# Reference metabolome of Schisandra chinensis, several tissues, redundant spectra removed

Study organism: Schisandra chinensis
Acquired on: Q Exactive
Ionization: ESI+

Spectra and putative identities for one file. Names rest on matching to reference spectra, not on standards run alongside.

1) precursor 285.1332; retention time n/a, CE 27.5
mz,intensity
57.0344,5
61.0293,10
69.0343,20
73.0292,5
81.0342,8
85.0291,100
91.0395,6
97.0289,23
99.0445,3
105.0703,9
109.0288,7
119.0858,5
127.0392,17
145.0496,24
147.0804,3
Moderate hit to Phenylethyl 2-Glucoside, OCC1OC(OCCc2ccccc2)C(O)C(O)C1O; C14H20O6 as [M+H]+. The formula is firmer than the structure.
Assigned peaks: 73.0292 C3H5O2+ | 81.0342 C5H5O+ | 85.0291 C4H5O2+ | 91.0395 C3H7O3+ | 97.0289 C5H5O2+ | 105.0703 C8H9+ | 109.0288 C6H5O2+ | 119.0858 C9H11+ | 127.0392 C6H7O3+ | 145.0496 C6H9O4+ | 147.0804 C10H11O+

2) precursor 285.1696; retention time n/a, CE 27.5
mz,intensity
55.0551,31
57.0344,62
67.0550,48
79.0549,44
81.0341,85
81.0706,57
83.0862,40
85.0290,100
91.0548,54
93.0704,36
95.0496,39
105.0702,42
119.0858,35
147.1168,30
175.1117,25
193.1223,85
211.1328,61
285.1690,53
Likely formula C15H24O5 ([M+H]+, ion C15H25O5+).
Assigned peaks: 55.0551 C4H7+ | 57.0344 C3H5O+ | 67.0550 C5H7+ | 79.0549 C6H7+ | 81.0341 C5H5O+ | 81.0706 C6H9+ | 83.0862 C6H11+ | 85.0290 C4H5O2+ | 91.0548 C7H7+ | 93.0704 C7H9+ | 95.0496 C6H7O+ | 105.0702 C8H9+ | 119.0858 C9H11+ | 147.1168 C11H15+ | 175.1117 C12H15O+ | 193.1223 C12H17O2+ loss of C3H8O3 | 211.1328 C12H19O3+ loss of C3H6O2 | 285.1690 precursor
Candidates for C15H24O5 [M+H]+, with the chance of each: O=C(CCCCCCCc1ccco1)OCC(O)CO (in silico): 11% | CCC=CCC1C(=O)CCC1CC(=O)OCC(O)CO: 10% | something else: 79%

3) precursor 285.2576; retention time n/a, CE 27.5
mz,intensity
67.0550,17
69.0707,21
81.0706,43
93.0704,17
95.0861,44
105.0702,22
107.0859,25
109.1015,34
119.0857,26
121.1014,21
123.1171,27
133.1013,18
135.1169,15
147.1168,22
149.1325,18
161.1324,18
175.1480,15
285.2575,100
Ion formula C21H33+; adduct and structure open.
Assigned peaks: 67.0550 C5H7+ | 69.0707 C5H9+ | 81.0706 C6H9+ | 93.0704 C7H9+ | 95.0861 C7H11+ | 105.0702 C8H9+ | 107.0859 C8H11+ | 109.1015 C8H13+ | 119.0857 C9H11+ | 121.1014 C9H13+ | 123.1171 C9H15+ | 133.1013 C10H13+ | 135.1169 C10H15+ | 147.1168 C11H15+ | 149.1325 C11H17+ | 161.1324 C12H17+ | 175.1480 C13H19+ | 285.2575 precursor
Candidates, with the chance of each: pregnanediol, CC(O)C1CCC2C3CCC4CC(O)CCC4(C)C3CCC12C as [M+H-2H2O]+: 30% | C=C1CCC(=CC=C2CCCC3(C)C(C)CCC23)CC1C as [M+H]+: 6% | bolasterone m, CC1CC2CC(O)CCC2(C)C2CCC3(C)C(CCC3(C)O)C12 as [M+H-2H2O]+: 3% | something else: 61%

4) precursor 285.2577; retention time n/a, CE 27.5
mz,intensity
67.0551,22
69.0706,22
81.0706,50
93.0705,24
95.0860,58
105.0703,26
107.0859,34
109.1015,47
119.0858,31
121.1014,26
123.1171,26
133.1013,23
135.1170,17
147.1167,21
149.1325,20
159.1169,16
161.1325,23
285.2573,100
Ion formula C21H33+; adduct and structure open.
Assigned peaks: 67.0551 C5H7+ | 69.0706 C5H9+ | 81.0706 C6H9+ | 93.0705 C7H9+ | 95.0860 C7H11+ | 105.0703 C8H9+ | 107.0859 C8H11+ | 109.1015 C8H13+ | 119.0858 C9H11+ | 121.1014 C9H13+ | 123.1171 C9H15+ | 133.1013 C10H13+ | 135.1170 C10H15+ | 147.1167 C11H15+ | 149.1325 C11H17+ | 159.1169 C12H15+ | 161.1325 C12H17+ | 285.2573 precursor
Candidates, with the chance of each: pregnanediol, CC(O)C1CCC2C3CCC4CC(O)CCC4(C)C3CCC12C as [M+H-2H2O]+: 30% | C=C1CCC(=CC=C2CCCC3(C)C(C)CCC23)CC1C as [M+H]+: 6% | bolasterone m, CC1CC2CC(O)CCC2(C)C2CCC3(C)C(CCC3(C)O)C12 as [M+H-2H2O]+: 3% | something else: 61%

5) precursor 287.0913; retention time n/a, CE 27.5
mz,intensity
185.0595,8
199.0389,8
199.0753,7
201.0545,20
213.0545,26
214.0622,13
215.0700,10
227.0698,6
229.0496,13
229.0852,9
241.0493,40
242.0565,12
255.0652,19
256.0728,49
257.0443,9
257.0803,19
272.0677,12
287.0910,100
Ion formula C16H15O5+; adduct and structure open.
Assigned peaks: 185.0595 C12H9O2+ | 199.0389 C12H7O3+ loss of C4H8O2 | 199.0753 C13H11O2+ loss of C3H4O3 | 201.0545 C12H9O3+ loss of C4H6O2 | 213.0545 C13H9O3+ loss of C3H6O2 | 214.0622 C13H10O3+• | 215.0700 C13H11O3+ loss of C3H4O2 | 227.0698 C14H11O3+ loss of C2H4O2 | 229.0496 C13H9O4+ loss of C3H6O | 241.0493 C14H9O4+ loss of C2H6O | 255.0652 C15H11O4+ loss of CH4O | 256.0728 C15H12O4+• | 257.0443 C14H9O5+ loss of C2H6 | 272.0677 C15H12O5+• | 287.0910 precursor
